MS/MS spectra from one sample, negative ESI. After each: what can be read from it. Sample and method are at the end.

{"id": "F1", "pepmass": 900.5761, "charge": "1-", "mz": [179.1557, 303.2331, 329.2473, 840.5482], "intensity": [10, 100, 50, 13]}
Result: C51H83NO10P-; most likely C50H82NO8P as [M+HCOO]-. No structure assigned. (p = 0.96). Observed at 15.3 min. Energy setting: 30.
Peak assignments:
- 303.2331 C20H31O2-

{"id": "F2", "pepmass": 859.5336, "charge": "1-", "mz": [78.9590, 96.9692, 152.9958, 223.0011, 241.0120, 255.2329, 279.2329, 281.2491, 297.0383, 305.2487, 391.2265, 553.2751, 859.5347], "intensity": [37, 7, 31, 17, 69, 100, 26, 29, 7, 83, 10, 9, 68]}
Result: Lipid: PI 16:0_20:3 (C45H81O13P, [M-H]-). Chain lengths come from the fragments; sn-positions and double-bond positions are open. Observed at 15.4 min. Energy setting: 30.
Peak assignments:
- 78.9590 O3P-
- 96.9692 H2O4P-
- 152.9958 C3H6O5P-
- 223.0011 C6H8O7P-
- 241.0120 C6H10O8P-
- 255.2329 C16H31O2-
- 279.2329 C18H31O2-
- 281.2491 C18H33O2-
- 297.0383 C9H14O9P-
- 305.2487 C20H33O2-
- 391.2265 C19H36O6P-
- 859.5347 C45H80O13P- precursor

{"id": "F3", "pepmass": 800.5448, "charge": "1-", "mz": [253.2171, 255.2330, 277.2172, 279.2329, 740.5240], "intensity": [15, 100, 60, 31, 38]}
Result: [M+HCOO]- of PC 16:0_18:3, C42H78NO8P (rule-based lipid annotation). Chain lengths come from the fragments; sn-positions and double-bond positions are open. Observed at 15.4 min. Energy setting: 30.
Peak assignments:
- 253.2171 C16H29O2-
- 255.2330 C16H31O2-
- 277.2172 C18H29O2-
- 279.2329 C18H31O2-
- 740.5240 C41H75NO8P-

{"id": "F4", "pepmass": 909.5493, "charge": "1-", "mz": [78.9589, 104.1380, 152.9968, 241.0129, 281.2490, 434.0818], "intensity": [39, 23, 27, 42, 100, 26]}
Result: C49H82O13P-; most likely C49H83O13P as [M-H]-. No structure assigned. (p = 0.95). Observed at 15.5 min. Energy setting: 30.
Peak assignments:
- 78.9589 O3P-
- 152.9968 C3H6O5P-
- 281.2490 C18H33O2-

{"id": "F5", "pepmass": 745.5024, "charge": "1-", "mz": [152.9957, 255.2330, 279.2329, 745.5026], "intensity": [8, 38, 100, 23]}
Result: [M-H]- of PG 16:0_18:2, C40H75O10P (rule-based lipid annotation). Chain lengths come from the fragments; sn-positions and double-bond positions are open. Observed at 15.5 min. Energy setting: 30.
Peak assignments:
- 152.9957 C3H6O5P-
- 255.2330 C16H31O2-
- 279.2329 C18H31O2-
- 745.5026 C40H74O10P- precursor

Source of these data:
Acquired on: Thermo Q Exactive Orbitrap
Method: negative mode
Run type: pooled QC
Sample metadata: genotype: WT; treatment: Control Diet; chromatography: Reversed phase; Imtakt Cadenza CD-C18 (150 x 2.1mm, 3um)
Title: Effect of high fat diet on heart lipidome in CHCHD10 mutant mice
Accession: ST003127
